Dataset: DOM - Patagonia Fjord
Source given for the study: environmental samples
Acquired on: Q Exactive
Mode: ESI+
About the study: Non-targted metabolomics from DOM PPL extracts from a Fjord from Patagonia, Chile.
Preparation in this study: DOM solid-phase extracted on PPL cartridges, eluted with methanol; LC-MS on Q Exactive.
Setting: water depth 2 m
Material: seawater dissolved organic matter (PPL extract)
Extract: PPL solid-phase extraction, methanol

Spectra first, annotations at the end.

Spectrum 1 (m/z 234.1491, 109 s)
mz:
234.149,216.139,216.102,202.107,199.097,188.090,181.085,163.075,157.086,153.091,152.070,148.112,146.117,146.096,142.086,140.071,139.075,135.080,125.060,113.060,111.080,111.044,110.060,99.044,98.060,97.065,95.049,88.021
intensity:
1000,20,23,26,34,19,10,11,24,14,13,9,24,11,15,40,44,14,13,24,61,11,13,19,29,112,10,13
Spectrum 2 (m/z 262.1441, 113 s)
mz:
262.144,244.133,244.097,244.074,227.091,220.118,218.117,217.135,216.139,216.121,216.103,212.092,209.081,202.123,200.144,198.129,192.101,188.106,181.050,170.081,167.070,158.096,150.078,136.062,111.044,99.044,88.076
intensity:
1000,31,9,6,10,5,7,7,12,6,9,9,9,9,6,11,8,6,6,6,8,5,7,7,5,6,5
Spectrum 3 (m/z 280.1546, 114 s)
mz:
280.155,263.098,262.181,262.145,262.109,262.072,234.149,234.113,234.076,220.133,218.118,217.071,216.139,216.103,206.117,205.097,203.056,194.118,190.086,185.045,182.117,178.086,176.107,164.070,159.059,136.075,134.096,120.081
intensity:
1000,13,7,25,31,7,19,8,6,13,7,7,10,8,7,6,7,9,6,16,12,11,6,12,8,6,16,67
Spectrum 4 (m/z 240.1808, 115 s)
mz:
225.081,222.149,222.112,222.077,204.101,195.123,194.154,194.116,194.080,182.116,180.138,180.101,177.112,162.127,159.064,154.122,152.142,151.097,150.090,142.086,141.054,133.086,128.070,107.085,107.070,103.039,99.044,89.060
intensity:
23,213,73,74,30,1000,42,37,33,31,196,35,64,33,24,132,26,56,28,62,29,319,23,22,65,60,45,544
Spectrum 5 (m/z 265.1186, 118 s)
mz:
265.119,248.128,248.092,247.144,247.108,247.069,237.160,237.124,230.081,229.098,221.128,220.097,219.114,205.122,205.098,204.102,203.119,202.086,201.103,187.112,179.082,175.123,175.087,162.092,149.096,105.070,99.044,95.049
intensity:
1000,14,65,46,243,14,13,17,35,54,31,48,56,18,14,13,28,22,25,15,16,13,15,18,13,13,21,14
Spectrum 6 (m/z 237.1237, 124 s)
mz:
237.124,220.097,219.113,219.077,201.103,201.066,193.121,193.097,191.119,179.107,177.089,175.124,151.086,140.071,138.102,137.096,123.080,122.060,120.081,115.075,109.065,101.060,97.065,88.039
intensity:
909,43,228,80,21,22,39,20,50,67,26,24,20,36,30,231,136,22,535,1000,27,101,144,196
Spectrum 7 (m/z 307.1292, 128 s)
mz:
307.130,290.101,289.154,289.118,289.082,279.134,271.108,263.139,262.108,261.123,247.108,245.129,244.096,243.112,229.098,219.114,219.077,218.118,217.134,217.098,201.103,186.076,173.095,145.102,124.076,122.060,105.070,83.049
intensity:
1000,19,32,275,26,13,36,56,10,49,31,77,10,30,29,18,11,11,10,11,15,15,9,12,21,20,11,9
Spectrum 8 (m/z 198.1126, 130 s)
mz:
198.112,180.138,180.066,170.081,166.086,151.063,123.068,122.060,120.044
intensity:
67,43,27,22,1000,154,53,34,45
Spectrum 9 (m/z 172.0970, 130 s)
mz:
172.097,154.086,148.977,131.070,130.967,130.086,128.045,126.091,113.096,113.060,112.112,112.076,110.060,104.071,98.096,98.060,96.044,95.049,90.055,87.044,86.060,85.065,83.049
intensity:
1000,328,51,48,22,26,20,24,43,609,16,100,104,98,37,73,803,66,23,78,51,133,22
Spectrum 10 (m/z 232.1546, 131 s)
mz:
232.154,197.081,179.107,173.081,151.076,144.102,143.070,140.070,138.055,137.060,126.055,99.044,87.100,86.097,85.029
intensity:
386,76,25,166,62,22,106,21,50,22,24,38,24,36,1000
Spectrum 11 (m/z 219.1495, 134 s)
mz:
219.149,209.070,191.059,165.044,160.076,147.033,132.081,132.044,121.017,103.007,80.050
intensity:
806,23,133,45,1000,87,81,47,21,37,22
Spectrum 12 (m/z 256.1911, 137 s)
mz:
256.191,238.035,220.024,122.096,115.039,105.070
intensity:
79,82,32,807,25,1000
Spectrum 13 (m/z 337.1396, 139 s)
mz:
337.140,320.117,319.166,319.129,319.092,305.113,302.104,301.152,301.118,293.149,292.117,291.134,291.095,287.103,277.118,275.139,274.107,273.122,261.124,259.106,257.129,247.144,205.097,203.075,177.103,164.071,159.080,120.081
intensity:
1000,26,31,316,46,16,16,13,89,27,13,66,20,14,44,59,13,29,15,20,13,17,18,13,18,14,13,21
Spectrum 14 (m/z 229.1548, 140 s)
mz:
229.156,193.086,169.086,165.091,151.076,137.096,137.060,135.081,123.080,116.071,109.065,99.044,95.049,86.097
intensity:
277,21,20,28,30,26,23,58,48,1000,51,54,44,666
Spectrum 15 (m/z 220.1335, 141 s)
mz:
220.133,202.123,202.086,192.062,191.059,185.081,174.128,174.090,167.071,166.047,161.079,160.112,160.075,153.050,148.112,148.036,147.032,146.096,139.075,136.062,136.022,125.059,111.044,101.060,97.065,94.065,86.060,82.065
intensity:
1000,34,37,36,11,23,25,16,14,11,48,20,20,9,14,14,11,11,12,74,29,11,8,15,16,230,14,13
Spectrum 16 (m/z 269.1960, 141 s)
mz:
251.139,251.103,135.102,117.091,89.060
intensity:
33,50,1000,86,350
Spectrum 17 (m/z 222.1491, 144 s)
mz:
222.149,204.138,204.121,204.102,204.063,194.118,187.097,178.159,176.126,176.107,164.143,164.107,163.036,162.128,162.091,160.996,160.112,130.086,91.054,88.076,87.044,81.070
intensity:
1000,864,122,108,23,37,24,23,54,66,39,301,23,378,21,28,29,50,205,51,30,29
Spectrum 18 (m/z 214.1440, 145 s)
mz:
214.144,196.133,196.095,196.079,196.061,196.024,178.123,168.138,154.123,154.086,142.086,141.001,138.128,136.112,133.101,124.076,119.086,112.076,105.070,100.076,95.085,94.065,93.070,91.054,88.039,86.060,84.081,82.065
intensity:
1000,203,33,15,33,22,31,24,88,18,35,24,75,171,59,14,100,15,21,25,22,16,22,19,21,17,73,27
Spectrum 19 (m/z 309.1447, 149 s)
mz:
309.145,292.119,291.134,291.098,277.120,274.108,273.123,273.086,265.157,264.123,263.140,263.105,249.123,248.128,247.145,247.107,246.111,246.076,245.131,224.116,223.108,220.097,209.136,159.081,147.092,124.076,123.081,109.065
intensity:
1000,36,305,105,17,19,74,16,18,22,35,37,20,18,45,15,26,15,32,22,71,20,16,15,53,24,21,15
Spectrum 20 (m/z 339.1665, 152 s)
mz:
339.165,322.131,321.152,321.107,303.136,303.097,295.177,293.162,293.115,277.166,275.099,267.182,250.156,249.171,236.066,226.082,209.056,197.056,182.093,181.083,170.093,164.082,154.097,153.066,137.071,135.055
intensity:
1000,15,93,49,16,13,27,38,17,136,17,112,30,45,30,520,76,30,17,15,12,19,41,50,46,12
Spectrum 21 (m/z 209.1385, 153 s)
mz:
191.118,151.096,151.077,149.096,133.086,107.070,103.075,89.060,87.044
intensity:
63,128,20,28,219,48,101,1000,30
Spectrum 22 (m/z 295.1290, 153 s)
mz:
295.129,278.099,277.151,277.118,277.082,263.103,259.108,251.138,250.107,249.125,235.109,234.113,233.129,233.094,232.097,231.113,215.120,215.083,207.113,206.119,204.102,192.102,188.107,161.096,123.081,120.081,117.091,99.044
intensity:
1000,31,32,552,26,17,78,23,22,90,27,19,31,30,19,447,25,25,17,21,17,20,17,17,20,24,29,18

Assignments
1 (234.1491): The ion is C14H20NO2+.
Peak formulas, by exact mass: 234.149 precursor | 216.139 C14H18NO+ loss of H2O | 163.075 C10H11O2+ loss of C4H9N | 153.091 C9H13O2+ loss of C5H7N | 152.070 C8H10NO2+ loss of C6H10 | 148.112 C10H14N+ loss of C4H6O2 | 146.117 C7H16NO2+ loss of C7H4 | 146.096 C10H12N+ loss of C4H8O2 | 142.086 C7H12NO2+ loss of C7H8 | 140.071 C7H10NO2+ loss of C7H10 | 139.075 C8H11O2+ loss of C6H9N | 135.080 C9H11O+ loss of C5H9NO | 125.060 C7H9O2+ loss of C7H11N | 113.060 C6H9O2+ loss of C8H11N | 111.080 C7H11O+ loss of C7H9NO | 111.044 C6H7O2+ loss of C8H13N | 110.060 C6H8NO+ loss of C8H12O | 99.044 C5H7O2+ loss of C9H13N | 98.060 C5H8NO+ loss of C9H12O | 97.065 C6H9O+ loss of C8H11NO | 95.049 C6H7O+ loss of C8H13NO
2 (262.1441): The ion is C15H20NO3+.
Peak formulas, by exact mass: 262.144 precursor | 244.133 C15H18NO2+ loss of H2O | 218.117 C13H16NO2+ loss of C2H4O | 216.139 C14H18NO+ loss of CH2O2 | 216.103 C13H14NO2+ loss of C2H6O | 202.123 C13H16NO+ loss of C2H4O2 | 200.144 C14H18N+ loss of CH2O3 | 198.129 C14H16N+ loss of CH2O2 + H2O | 192.101 C11H14NO2+ loss of C4H6O | 188.106 C12H14NO+ loss of C3H6O2 | 170.081 C8H12NO3+ loss of C7H8 | 167.070 C9H11O3+ loss of C6H9N | 158.096 C11H12N+ loss of C4H8O3 | 111.044 C6H7O2+ loss of C9H13NO | 99.044 C5H7O2+ loss of C10H13NO | 88.076 C4H10NO+ loss of C11H10O2
3 (280.1546): The ion is C15H22NO4+.
Peak formulas, by exact mass: 280.155 precursor | 262.145 C15H20NO3+ loss of H2O | 234.149 C14H20NO2+ loss of CH2O2 | 234.113 C13H16NO3+ loss of C2H6O | 220.133 C13H18NO2+ loss of C2H4O2 | 218.118 C13H16NO2+ loss of C2H6O2 | 216.139 C14H18NO+ loss of CH2O2 + H2O | 216.103 C13H14NO2+ loss of C2H8O2 | 206.117 C12H16NO2+ loss of C3H6O2 | 194.118 C11H16NO2+ loss of C4H6O2 | 190.086 C11H12NO2+ loss of C4H10O2 | 182.117 C10H16NO2+ loss of C5H6O2 | 178.086 C10H12NO2+ loss of C5H10O2 | 176.107 C11H14NO+ loss of C4H8O3 | 164.070 C9H10NO2+ loss of C6H12O2 | 136.075 C8H10NO+ loss of C7H12O3 | 134.096 C9H12N+ loss of C6H10O4 | 120.081 C8H10N+ loss of C7H12O4
4 (240.1808): Likely formula C10H22O5 ([M+NH4]+, ion C10H26NO5+).
Peak formulas, by exact mass: 195.123 C8H19O5+ loss of C2H7N | 177.112 C8H17O4+ loss of C2H9NO | 154.122 C9H16NO+ loss of CH10O4 | 151.097 C6H15O4+ loss of C4H11NO | 107.070 C4H11O3+ loss of C6H15NO2 | 103.039 C4H7O3+ loss of C6H19NO2 | 99.044 C5H7O2+ loss of C5H19NO3 | 89.060 C4H9O2+ loss of C6H17NO3
Structure candidates for C10H22O5 [M+NH4]+, most likely first: 3,6,9,12-Tetraoxatetradecan-1-ol, CCOCCOCCOCCOCCO (43%) | something else (57%)
5 (265.1186): The ion is C13H17N2O4+.
Peak formulas, by exact mass: 265.119 precursor | 248.092 C13H14NO4+ loss of NH3 | 247.108 C13H15N2O3+ loss of H2O | 237.124 C12H17N2O3+ loss of CO | 230.081 C13H12NO3+ loss of H2O + NH3 | 229.098 C13H13N2O2+ loss of 2 H2O | 221.128 C12H17N2O2+ loss of CO2 | 220.097 C12H14NO3+ loss of CH3NO | 205.098 C11H13N2O2+ loss of C2H4O2 | 204.102 C12H14NO2+ loss of CH3NO2 | 203.119 C12H15N2O+ loss of CH2O3 | 202.086 C12H12NO2+ loss of CH5NO2 | 201.103 C12H13N2O+ loss of CH2O2 + H2O | 179.082 C9H11N2O2+ loss of C4H6O2 | 175.123 C11H15N2+ loss of C2H2O4 | 175.087 C10H11N2O+ loss of C3H6O3 | 162.092 C10H12NO+ loss of C3H5NO3 | 149.096 C10H13O+ loss of C3H4N2O3 | 105.070 C8H9+ loss of C5H8N2O4 | 99.044 C5H7O2+ loss of C8H10N2O2 | 95.049 C6H7O+ loss of C7H10N2O3
6 (237.1237): The ion is C12H17N2O3+.
Peak formulas, by exact mass: 237.124 precursor | 220.097 C12H14NO3+ loss of NH3 | 219.113 C12H15N2O2+ loss of H2O | 191.119 C11H15N2O+ loss of CH2O2 | 179.107 C11H15O2+ loss of CH2N2O | 137.096 C9H13O+ loss of C3H4N2O2 | 120.081 C8H10N+ loss of C4H7NO3 | 115.075 C6H11O2+ loss of C6H6N2O | 101.060 C5H9O2+ loss of C7H8N2O | 97.065 C6H9O+ loss of C6H8N2O2 | 88.039 C3H6NO2+ loss of C9H11NO
7 (307.1292): The ion is C15H19N2O5+.
Peak formulas, by exact mass: 307.130 precursor | 289.118 C15H17N2O4+ loss of H2O | 279.134 C14H19N2O4+ loss of CO | 271.108 C15H15N2O3+ loss of 2 H2O | 263.139 C14H19N2O3+ loss of CO2 | 261.123 C14H17N2O3+ loss of CH2O2 | 247.108 C13H15N2O3+ loss of C2H4O2 | 245.129 C14H17N2O2+ loss of CH2O3 | 243.112 C14H15N2O2+ loss of CH2O2 + H2O | 229.098 C13H13N2O2+ loss of C2H6O3 | 219.114 C12H15N2O2+ loss of C3H4O3 | 219.077 C11H11N2O3+ loss of C4H8O2 | 217.098 C12H13N2O2+ loss of C3H6O3 | 201.103 C12H13N2O+ loss of C3H6O4 | 186.076 C8H12NO4+ loss of C7H7NO | 145.102 C11H13+ loss of C4H6N2O5 | 124.076 C7H10NO+ loss of C8H9NO4 | 122.060 C7H8NO+ loss of C8H11NO4
8 (198.1126): Likely formula C10H15NO3 ([M+H]+, ion C10H16NO3+).
Peak formulas, by exact mass: 198.112 precursor | 166.086 C9H12NO2+ loss of CH4O | 151.063 C8H9NO2+• | 120.044 C7H6NO+ loss of C3H10O2
9 (172.0970): The ion is C8H14NO3+.
Peak formulas, by exact mass: 172.097 precursor | 154.086 C8H12NO2+ loss of H2O | 131.070 C6H11O3+ loss of C2H3N | 113.096 C7H13O+ loss of CHNO2 | 113.060 C6H9O2+ loss of C2H5NO | 112.076 C6H10NO+ loss of C2H4O2 | 110.060 C6H8NO+ loss of C2H6O2 | 104.071 C4H10NO2+ loss of C4H4O | 98.096 C6H12N+ loss of C2H2O3 | 98.060 C5H8NO+ loss of C3H6O2 | 96.044 C5H6NO+ loss of C3H8O2 | 95.049 C6H7O+ loss of C2H7NO2 | 87.044 C4H7O2+ loss of C4H7NO | 86.060 C4H8NO+ loss of C4H6O2 | 85.065 C5H9O+ loss of C3H5NO2
10 (232.1546): acylcarnitine; CAR 4:0; C11H21NO4; [M+H]+.
Peak formulas, by exact mass: 232.154 precursor | 173.081 C8H13O4+ loss of C3H9N | 151.076 C9H11O2+ loss of C2H11NO2 | 143.070 C7H11O3+ loss of C4H11NO | 85.029 C4H5O2+ loss of C7H17NO2
11 (219.1495): The ion is C13H19N2O+.
Peak formulas, by exact mass: 219.149 precursor | 160.076 C10H10NO+ loss of C3H9N | 132.081 C9H10N+ loss of C4H9NO | 132.044 C8H6NO+ loss of C5H13N
12 (256.1911): The ion is C14H26NO3+.
Peak formulas, by exact mass: 256.191 precursor | 122.096 C8H12N+ loss of C6H14O3 | 105.070 C8H9+ loss of C6H17NO3
13 (337.1396): Best ion formula, uncertain: C16H21N2O6+.
Peak formulas, by exact mass: 337.140 precursor | 319.129 C16H19N2O5+ loss of H2O | 305.113 C15H17N2O5+ loss of CH4O | 301.118 C16H17N2O4+ loss of 2 H2O | 293.149 C15H21N2O4+ loss of CO2 | 291.134 C15H19N2O4+ loss of CH2O2 | 287.103 C15H15N2O4+ loss of CH6O2 | 277.118 C14H17N2O4+ loss of C2H4O2 | 275.139 C15H19N2O3+ loss of CH2O3 | 274.107 C15H16NO4+ loss of CH5NO2 | 261.124 C14H17N2O3+ loss of C2H4O3 | 257.129 C15H17N2O2+ loss of CH4O4 | 247.144 C14H19N2O2+ loss of C2H2O4 | 205.097 C11H13N2O2+ loss of C5H8O4 | 177.103 C10H13N2O+ loss of C6H8O5 | 164.071 C9H10NO2+ loss of C7H11NO4 | 159.080 C11H11O+ loss of C5H10N2O5 | 120.081 C8H10N+
14 (229.1548): Likely formula C11H20N2O3 ([M+H]+, ion C11H21N2O3+).
Peak formulas, by exact mass: 229.156 precursor | 135.081 C9H11O+ loss of C2H10N2O2 | 116.071 C5H10NO2+ loss of C6H11NO | 109.065 C7H9O+ loss of C4H12N2O2 | 99.044 C5H7O2+ loss of C6H14N2O | 95.049 C6H7O+ loss of C5H14N2O2 | 86.097 C5H12N+ loss of C6H9NO3
Structure candidates for C11H20N2O3 [M+H]+, most likely first: H-Ile-Pro-OH, CCC(C)C(N)C(=O)N1CCCC1C(=O)O (18%) | Leucylproline, CC(C)CC(N)C(=O)N1CCCC1C(=O)O (14%) | something else (68%)
15 (220.1335): The ion is C13H18NO2+.
Peak formulas, by exact mass: 220.133 precursor | 202.123 C13H16NO+ loss of H2O | 174.128 C12H16N+ loss of CH2O2 | 174.090 C11H12NO+ loss of C2H6O | 160.112 C11H14N+ loss of C2H4O2 | 160.075 C10H10NO+ loss of C3H8O | 148.112 C10H14N+ loss of C3H4O2 | 146.096 C10H12N+ loss of C3H6O2 | 139.075 C8H11O2+ loss of C5H7N | 125.059 C7H9O2+ loss of C6H9N | 101.060 C5H9O2+ loss of C8H9N | 97.065 C6H9O+ loss of C7H9NO | 94.065 C6H8N+ loss of C7H10O2 | 86.060 C4H8NO+ loss of C9H10O | 82.065 C5H8N+ loss of C8H10O2
16 (269.1960): The ion is C12H29O6+. Likely class: Organooxygen compounds.
Peak formulas, by exact mass: 135.102 C6H15O3+ loss of C6H14O3 | 117.091 C6H13O2+ loss of C6H16O4 | 89.060 C4H9O2+ loss of C8H20O4
17 (222.1491): The ion is C13H20NO2+.
Peak formulas, by exact mass: 222.149 precursor | 204.138 C13H18NO+ loss of H2O | 194.118 C11H16NO2+ loss of C2H4 | 176.107 C11H14NO+ loss of C2H6O | 164.143 C11H18N+ loss of C2H2O2 | 164.107 C10H14NO+ loss of C3H6O | 162.128 C11H16N+ loss of C2H4O2 | 130.086 C6H12NO2+ loss of C7H8 | 91.054 C7H7+ loss of C6H13NO2 | 88.076 C4H10NO+ loss of C9H10O
18 (214.1440): The ion is C11H20NO3+.
Peak formulas, by exact mass: 214.144 precursor | 196.133 C11H18NO2+ loss of H2O | 178.123 C11H16NO+ loss of 2 H2O | 168.138 C10H18NO+ loss of CH2O2 | 154.123 C9H16NO+ loss of C2H4O2 | 154.086 C8H12NO2+ loss of C3H8O | 142.086 C7H12NO2+ loss of C4H8O | 138.128 C9H16N+ loss of C2H4O3 | 136.112 C9H14N+ loss of C2H6O3 | 133.101 C10H13+ loss of CH7NO3 | 124.076 C7H10NO+ loss of C4H10O2 | 119.086 C9H11+ loss of C2H9NO3 | 112.076 C6H10NO+ loss of C5H10O2 | 105.070 C8H9+ loss of C3H11NO3 | 100.076 C5H10NO+ loss of C6H10O2 | 95.085 C7H11+ loss of C4H9NO3 | 94.065 C6H8N+ loss of C5H12O3 | 93.070 C7H9+ loss of C4H11NO3 | 91.054 C7H7+ loss of C4H13NO3 | 88.039 C3H6NO2+ loss of C8H14O | 86.060 C4H8NO+ loss of C7H12O2 | 84.081 C5H10N+ loss of C6H10O3 | 82.065 C5H8N+ loss of C6H12O3
19 (309.1447): The ion is C15H21N2O5+.
Peak formulas, by exact mass: 309.145 precursor | 292.119 C15H18NO5+ loss of NH3 | 291.134 C15H19N2O4+ loss of H2O | 274.108 C15H16NO4+ loss of H2O + NH3 | 273.123 C15H17N2O3+ loss of 2 H2O | 264.123 C14H18NO4+ loss of CH3NO | 263.140 C14H19N2O3+ loss of CH2O2 | 249.123 C13H17N2O3+ loss of C2H4O2 | 248.128 C14H18NO3+ loss of CH3NO2 | 247.145 C14H19N2O2+ loss of CH2O3 | 247.107 C13H15N2O3+ loss of C2H6O2 | 246.076 C13H12NO4+ loss of C2H9NO | 223.108 C11H15N2O3+ loss of C4H6O2 | 220.097 C12H14NO3+ loss of C3H7NO2 | 159.081 C11H11O+ loss of C4H10N2O4 | 147.092 C9H11N2+ loss of C6H10O5 | 124.076 C7H10NO+ loss of C8H11NO4 | 109.065 C7H9O+
20 (339.1665): Best ion formula, uncertain: C15H23N4O5+.
Peak formulas, by exact mass: 339.165 precursor | 295.177 C14H23N4O3+ loss of CO2 | 293.162 C14H21N4O3+ loss of CH2O2 | 277.166 C14H21N4O2+ loss of CH2O3 | 267.182 C13H23N4O2+ loss of C2O3 | 250.156 C13H20N3O2+ loss of C2H3NO3 | 249.171 C13H21N4O+ loss of C2H2O4 | 236.066 C10H10N3O4+ loss of C5H13NO | 226.082 C9H12N3O4+ loss of C6H11NO | 209.056 C9H9N2O4+ loss of C6H14N2O | 197.056 C8H9N2O4+ loss of C7H14N2O | 154.097 C7H12N3O+ loss of C8H11NO4 | 153.066 C7H9N2O2+ loss of C8H14N2O3 | 137.071 C7H9N2O+
21 (209.1385): Likely formula C9H20O5 ([M+H]+, ion C9H21O5+).
Peak formulas, by exact mass: 151.096 C6H15O4+ loss of C3H6O | 133.086 C6H13O3+ loss of C3H8O2 | 107.070 C4H11O3+ loss of C5H10O2 | 103.075 C5H11O2+ loss of C4H10O3 | 89.060 C4H9O2+ loss of C5H12O3
22 (295.1290): The ion is C14H19N2O5+.
Peak formulas, by exact mass: 295.129 precursor | 277.118 C14H17N2O4+ loss of H2O | 259.108 C14H15N2O3+ loss of 2 H2O | 251.138 C13H19N2O3+ loss of CO2 | 233.129 C13H17N2O2+ loss of CH2O3 | 231.113 C13H15N2O2+ loss of CH2O2 + H2O | 120.081 C8H10N+ loss of C6H9NO5 | 117.091 C6H13O2+ loss of C8H6N2O3
